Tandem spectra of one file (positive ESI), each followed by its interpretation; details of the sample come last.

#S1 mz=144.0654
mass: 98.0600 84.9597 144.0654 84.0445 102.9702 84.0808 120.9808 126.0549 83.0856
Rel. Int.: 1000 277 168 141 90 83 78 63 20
ion: [C5H8NO+ (CH2O2 lost)] - [precursor] [C4H6NO+ (C2H4O2 lost)] - - - [C6H8NO2+ (H2O lost)] -
ID: Ion formula C6H10NO3+; adduct and structure open. Retention time: 0.5 min.

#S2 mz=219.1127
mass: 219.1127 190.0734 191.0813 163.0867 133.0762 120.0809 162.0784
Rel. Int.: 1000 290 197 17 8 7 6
ion: [precursor] [C10H10N2O2+•] [C10H11N2O2+ (C2H4 lost)] [C9H11N2O+ (C3H4O lost)] - - -
ID: Ion C12H15N2O2+, likely [M+H]+ of C12H14N2O2; structure open. Retention time: 1.8 min.

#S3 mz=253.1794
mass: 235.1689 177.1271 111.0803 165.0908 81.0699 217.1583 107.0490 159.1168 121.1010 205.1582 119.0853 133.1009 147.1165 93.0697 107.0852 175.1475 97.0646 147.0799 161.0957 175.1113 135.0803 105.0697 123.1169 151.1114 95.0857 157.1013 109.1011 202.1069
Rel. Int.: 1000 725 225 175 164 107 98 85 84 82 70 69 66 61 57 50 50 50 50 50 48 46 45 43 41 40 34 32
ion: [C15H23O2+ (H2O lost)] [C12H17O+ (C3H8O2 lost)] [C7H11O+] [C10H13O2+ (C5H12O lost)] [C6H9+] [C15H21O+ (2 H2O lost)] [C7H7O+] [C12H15+ (C3H10O3 lost)] [C9H13+] [C14H21O+ (CH4O2 lost)] [C9H11+] [C10H13+] [C11H15+] [C7H9+] [C8H11+] [C13H19+ (C2H6O3 lost)] [C6H9O+] - - [C12H15O+ (C3H10O2 lost)] [C9H11O+] [C8H9+] [C9H15+] [C10H15O+] [C7H11+] - - -
ID: Ion C15H25O3+, likely [M+H]+ of C15H24O3; structure open. Retention time: 2.6 min.

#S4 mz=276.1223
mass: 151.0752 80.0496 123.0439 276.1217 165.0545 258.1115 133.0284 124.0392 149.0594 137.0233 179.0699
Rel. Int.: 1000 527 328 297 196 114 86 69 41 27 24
ion: [C9H11O2+] [C5H6N+] [C7H7O2+] [precursor] [C9H9O3+] [C15H16NO3+ (H2O lost)] [C8H5O2+] [C6H6NO2+] [C9H9O2+] - -
ID: Ion formula C15H18NO4+; adduct and structure open. Retention time: 2.8 min.

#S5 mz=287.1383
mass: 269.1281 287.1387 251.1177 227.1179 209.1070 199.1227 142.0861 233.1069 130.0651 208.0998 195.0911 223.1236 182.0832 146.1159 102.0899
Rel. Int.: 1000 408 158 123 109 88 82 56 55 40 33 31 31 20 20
ion: [C16H17N2O2+ (H2O lost)] [precursor] [C16H15N2O+ (2 H2O lost)] [C14H15N2O+ (C2H4O2 lost)] [C14H13N2+ (C2H6O3 lost)] [C13H15N2+ (C3H4O3 lost)] [C7H12NO2+] [C16H13N2+ (3 H2O lost)] [C9H8N+] - - - - - -
ID: Ion C16H19N2O3+, likely [M+H]+ of C16H18N2O3; structure open. Retention time: 1.9 min.
Chance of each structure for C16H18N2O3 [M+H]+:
  2-[1-(2-indol-1-ylacetyl)pyrrolidin-2-yl]acetic acid, O=C(O)CC1CCCN1C(=O)Cn1ccc2ccccc21 19%
  O=C(O)CC1CCCN1CC(=O)c1c[nH]c2ccccc12 (in silico) 7%
  something else 74%

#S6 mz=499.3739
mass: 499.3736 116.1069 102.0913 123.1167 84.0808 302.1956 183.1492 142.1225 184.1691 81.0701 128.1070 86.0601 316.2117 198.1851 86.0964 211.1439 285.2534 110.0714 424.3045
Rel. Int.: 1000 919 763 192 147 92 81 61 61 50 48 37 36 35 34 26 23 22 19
ion: [precursor] [C6H14NO+] [C5H12NO+] [C9H15+] [C5H10N+] [C15H28NO5+] [C10H19N2O+] [C8H16NO+] [C11H22NO+] [C6H9+] [C7H14NO+] - - - - - - - -
ID: Ion C27H51N2O6+, likely [M+H]+ of C27H50N2O6; structure open. Retention time: 1.7 min.

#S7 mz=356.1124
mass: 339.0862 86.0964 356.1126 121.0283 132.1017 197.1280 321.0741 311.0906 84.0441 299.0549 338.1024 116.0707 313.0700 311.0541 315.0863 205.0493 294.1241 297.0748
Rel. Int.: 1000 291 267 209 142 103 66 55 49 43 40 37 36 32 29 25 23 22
ion: [C19H15O6+ (NH3 lost)] - [precursor] [C7H5O2+] - - [C19H13O5+ (H2O + NH3 lost)] [C18H15O5+ (CH3NO lost)] [C4H6NO+] [C16H11O6+ (C3H7N lost)] [C19H16NO5+ (H2O lost)] - - - - - - -
ID: Ion formula C19H18NO6+; adduct and structure open. Retention time: 2.6 min.

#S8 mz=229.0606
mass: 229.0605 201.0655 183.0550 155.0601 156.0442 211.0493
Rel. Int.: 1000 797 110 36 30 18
ion: [precursor] [C11H9N2O2+ (CO lost)] [C11H7N2O+ (CH2O2 lost)] [C10H7N2+ (C2H2O3 lost)] - -
ID: Ion C12H9N2O3+, likely [M+H]+ of C12H8N2O3; structure open. Retention time: 2.6 min.
Chance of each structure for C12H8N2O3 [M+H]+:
  1-hydroxy-9H-pyrido[3,4-b]indole-3-carboxylic acid, O=C(O)c1cc2c([nH]c3ccccc32)c(O)n1 15%
  4-oxo-1,5-dihydropyrido[3,2-b]indole-2-carboxylic acid, O=C(O)c1cc(=O)c2[nH]c3ccccc3c2[nH]1 3%
  something else 82%

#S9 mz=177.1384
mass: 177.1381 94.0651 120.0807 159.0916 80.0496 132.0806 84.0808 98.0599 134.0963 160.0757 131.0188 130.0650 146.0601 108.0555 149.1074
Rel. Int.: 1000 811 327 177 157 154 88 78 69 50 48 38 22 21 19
ion: [precursor] [C6H8N+ (C5H9N lost)] [C8H10N+ (C3H7N lost)] - [C5H6N+ (C6H11N lost)] [C9H10N+ (C2H7N lost)] [C5H10N+ (C6H7N lost)] - [C9H12N+ (C2H5N lost)] - - - - - -
ID: Ion formula C11H17N2+; adduct and structure open. Retention time: 0.4 min.
Chance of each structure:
  N-Methylnicotinium, CN1CCCC1c1ccc[n+](C)c1 as [M]+ 20%
  Methylnicotine, Cc1ccc(C2CCCN2C)cn1 as [M+H]+ 6%
  something else 74%

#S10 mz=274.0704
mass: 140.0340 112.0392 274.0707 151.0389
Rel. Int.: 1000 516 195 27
ion: [C6H6NO3+] [C5H6NO2+] [precursor] -
ID: Ion C14H12NO5+, likely [M+H]+ of C14H11NO5; structure open. Retention time: 2.8 min.
Chance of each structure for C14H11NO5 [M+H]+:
  COc1cc(C=O)ccc1OC(=O)c1cccnc1O (in silico) 11%
  something else 89%

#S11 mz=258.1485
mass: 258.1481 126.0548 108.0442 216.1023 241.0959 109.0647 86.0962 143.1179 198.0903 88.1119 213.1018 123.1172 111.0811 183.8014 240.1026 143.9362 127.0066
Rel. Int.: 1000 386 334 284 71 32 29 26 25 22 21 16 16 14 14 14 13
ion: [precursor] [C6H8NO2+] [C6H6NO+] [C13H14NO2+ (C3H6 lost)] - [C7H9O+] [C5H12N+] - [C13H12NO+ (C3H8O lost)] [C5H14N+] - [C9H15+] [C7H11O+] - - - -
ID: Ion C16H20NO2+, likely [M+H]+ of C16H19NO2; structure open. Retention time: 2.6 min.

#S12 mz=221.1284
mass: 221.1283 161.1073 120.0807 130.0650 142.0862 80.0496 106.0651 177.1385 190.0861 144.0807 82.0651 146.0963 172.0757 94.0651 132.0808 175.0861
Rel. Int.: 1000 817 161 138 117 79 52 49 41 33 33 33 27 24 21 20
ion: [precursor] [C10H13N2+ (C2H4O2 lost)] [C8H10N+] [C9H8N+ (C3H9NO2 lost)] [C7H12NO2+ (C5H5N lost)] [C5H6N+] [C7H8N+] [C11H17N2+ (CO2 lost)] [C11H12NO2+ (CH5N lost)] [C10H10N+ (C2H7NO2 lost)] [C5H8N+] - - - - -
ID: Ion formula C12H17N2O2+; adduct and structure open. Retention time: 0.4 min.

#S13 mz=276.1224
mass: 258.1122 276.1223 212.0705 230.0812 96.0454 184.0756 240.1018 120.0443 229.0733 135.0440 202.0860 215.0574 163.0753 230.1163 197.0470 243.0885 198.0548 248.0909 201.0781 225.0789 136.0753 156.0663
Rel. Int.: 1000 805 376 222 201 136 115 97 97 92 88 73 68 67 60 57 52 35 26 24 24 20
ion: [C15H16NO3+ (H2O lost)] [precursor] [C13H10NO2+ (C2H8O2 lost)] [C13H12NO3+ (C2H6O lost)] - [C12H10NO+ (C3H8O3 lost)] [C15H14NO2+ (2 H2O lost)] [C7H6NO+] - [C8H7O2+] [C12H12NO2+ (C3H6O2 lost)] - [C10H11O2+] [C14H16NO2+ (CH2O2 lost)] - - [C12H8NO2+ (C3H10O2 lost)] - - - - -
ID: Ion C15H18NO4+, likely [M+H]+ of C15H17NO4; structure open. Retention time: 1.6 min.

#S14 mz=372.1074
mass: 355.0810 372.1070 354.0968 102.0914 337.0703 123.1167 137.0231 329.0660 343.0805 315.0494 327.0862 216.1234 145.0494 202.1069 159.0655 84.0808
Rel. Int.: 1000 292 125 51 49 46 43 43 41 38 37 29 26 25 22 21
ion: [C19H15O7+ (NH3 lost)] [precursor] [C19H16NO6+ (H2O lost)] - [C19H13O6+ (H2O + NH3 lost)] - [C7H5O3+] [C17H13O7+ (C2H5N lost)] [C18H15O7+ (CH3N lost)] - - - - - - -
ID: Ion C19H18NO7+, likely [M+H]+ of C19H17NO7; structure open. Class: Flavonoids. Retention time: 2.5 min.
Chance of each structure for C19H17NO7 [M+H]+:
  O=c1c(O)c(-c2ccc(O)c(O)c2)oc2cc(O)c(C3CCCN3)c(O)c12 (in silico) 18%
  O=c1c(O)c(-c2ccc(O)c(O)c2)oc2c(C3CCCN3)c(O)cc(O)c12 (in silico) 7%
  something else 75%

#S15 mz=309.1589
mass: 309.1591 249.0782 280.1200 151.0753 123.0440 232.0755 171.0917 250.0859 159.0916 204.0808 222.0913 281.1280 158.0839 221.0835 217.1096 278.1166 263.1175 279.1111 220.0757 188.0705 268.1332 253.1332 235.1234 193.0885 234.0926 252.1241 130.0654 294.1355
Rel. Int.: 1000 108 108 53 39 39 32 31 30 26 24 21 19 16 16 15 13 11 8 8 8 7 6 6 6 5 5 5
ion: [precursor] [C16H11NO2+•] [C17H16N2O2+•] [C9H11O2+] [C7H7O2+] [C16H10NO+ (C3H11NO lost)] [C11H11N2+] [C16H12NO2+ (C3H9N lost)] [C10H11N2+] [C15H10N+] [C15H12NO+ (C4H9NO lost)] [C17H17N2O2+ (C2H4 lost)] [C10H10N2+•] [C15H11NO+•] [C13H15NO2+•] [C18H16NO2+ (CH5N lost)] [C17H15N2O+ (C2H6O lost)] - [C15H10NO+ (C4H11NO lost)] [C11H10NO2+] [C17H18NO2+ (C2H3N lost)] [C16H17N2O+ (C3H4O lost)] [C16H15N2+ (C3H6O2 lost)] - - - [C9H8N+] -
ID: Ion C19H21N2O2+, likely [M+H]+ of C19H20N2O2; structure open. Retention time: 1.9 min.

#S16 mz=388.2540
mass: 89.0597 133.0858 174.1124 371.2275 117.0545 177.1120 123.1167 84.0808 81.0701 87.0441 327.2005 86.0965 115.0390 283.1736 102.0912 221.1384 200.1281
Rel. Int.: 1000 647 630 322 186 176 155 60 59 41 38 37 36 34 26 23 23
ion: [C4H9O2+] [C6H13O3+] [C8H16NO3+] [C16H35O9+ (NH3 lost)] [C5H9O3+] [C8H17O4+] [C9H15+] - [C6H9+] [C4H7O2+] - - - - - - -
ID: Ion formula C16H38NO9+; adduct and structure open. Retention time: 1.9 min.

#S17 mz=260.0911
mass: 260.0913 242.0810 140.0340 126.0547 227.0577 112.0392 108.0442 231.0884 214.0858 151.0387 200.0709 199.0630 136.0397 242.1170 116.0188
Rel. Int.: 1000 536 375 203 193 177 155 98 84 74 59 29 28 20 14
ion: [precursor] [C14H12NO3+ (H2O lost)] [C6H6NO3+] [C6H8NO2+] [C13H9NO3+•] [C5H6NO2+] [C6H6NO+] [C13H13NO3+•] [C13H12NO2+ (CH2O2 lost)] [C8H7O3+] [C12H10NO2+ (C2H4O2 lost)] - [C7H6NO2+] - -
ID: Ion C14H14NO4+, likely [M+H]+ of C14H13NO4; structure open. Retention time: 2.7 min.

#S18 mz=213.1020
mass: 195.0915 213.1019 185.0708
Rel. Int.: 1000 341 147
ion: [C13H11N2+ (H2O lost)] [precursor] [C11H9N2O+ (C2H4 lost)]
ID: Ion C13H13N2O+, likely [M+H]+ of C13H12N2O; structure open. Retention time: 2.1 min.
Chance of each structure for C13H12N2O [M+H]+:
  Cordysinin C, CC(O)c1nccc2c1[nH]c1ccccc12 14%
  2-(9H-beta-Carbolin-1-yl)ethanol, OCCc1nccc2c1[nH]c1ccccc12 6%
  1-(1H-perimidin-2-yl)ethanol, CC(O)C1=Nc2cccc3cccc(c23)N1 4%
  1-(9H-pyrido[3,4-b]indol-3-yl)ethanol, CC(O)c1cc2c(cn1)[nH]c1ccccc12 3%
  something else 73%

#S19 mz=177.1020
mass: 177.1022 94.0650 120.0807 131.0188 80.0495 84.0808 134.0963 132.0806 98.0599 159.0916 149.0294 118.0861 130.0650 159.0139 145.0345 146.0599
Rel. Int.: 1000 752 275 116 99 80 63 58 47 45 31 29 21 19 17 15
ion: [precursor] [C6H8N+ (C4H5NO lost)] [C8H10N+ (C2H3NO lost)] - [C5H6N+ (C5H7NO lost)] [C5H10N+ (C5H3NO lost)] [C9H12N+ (HNCO lost)] [C9H10N+ (CH3NO lost)] [C5H8NO+ (C5H5N lost)] [C10H11N2+ (H2O lost)] - - - - - -
ID: Ion C10H13N2O+, likely [M+H]+ of C10H12N2O; structure open. Retention time: 0.4 min.
Chance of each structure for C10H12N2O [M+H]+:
  cotinine, CN1C(=O)CCC1c1cccnc1 27%
  N-Formylnornicotine, O=CN1CCCC1c1cccnc1 6%
  something else 67%

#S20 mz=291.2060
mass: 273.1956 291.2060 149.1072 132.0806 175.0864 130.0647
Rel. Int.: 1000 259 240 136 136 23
ion: [C17H25N2O+ (H2O lost)] [precursor] [C9H13N2+] [C9H10N+] [C10H11N2O+] -
ID: Ion C17H27N2O2+, likely [M+H]+ of C17H26N2O2; structure open. Retention time: 2.0 min.

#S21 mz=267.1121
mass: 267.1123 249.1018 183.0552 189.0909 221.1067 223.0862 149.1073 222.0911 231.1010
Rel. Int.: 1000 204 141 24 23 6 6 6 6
ion: [precursor] [C16H13N2O+ (H2O lost)] [C11H7N2O+ (C5H8O lost)] [C12H13O2+ (C4H2N2 lost)] [C15H13N2+ (CH2O2 lost)] - - - -
ID: Ion formula C16H15N2O2+; adduct and structure open. Retention time: 2.0 min.

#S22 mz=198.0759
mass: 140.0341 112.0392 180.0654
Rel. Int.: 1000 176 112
ion: [C6H6NO3+ (C3H6O lost)] [C5H6NO2+ (C4H6O2 lost)] [C9H10NO3+ (H2O lost)]
ID: Ion C9H12NO4+, likely [M+H]+ of C9H11NO4; structure open. Class: Pyridines and derivatives. Retention time: 1.7 min.
Chance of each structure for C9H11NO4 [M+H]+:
  O=C(OCCCO)c1cccnc1O (in silico) 17%
  something else 83%

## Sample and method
Organism: Homo sapiens
Instrument: Q Exactive
Study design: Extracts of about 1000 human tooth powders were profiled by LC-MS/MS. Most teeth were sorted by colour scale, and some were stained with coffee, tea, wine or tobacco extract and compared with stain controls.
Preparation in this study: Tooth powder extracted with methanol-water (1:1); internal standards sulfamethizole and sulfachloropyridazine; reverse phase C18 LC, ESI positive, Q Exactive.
Material: tooth powder
Method: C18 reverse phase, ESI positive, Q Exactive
Extract: methanol-water (1:1)
Clinical group: no disease reported
Title: phase2 1000 teeth
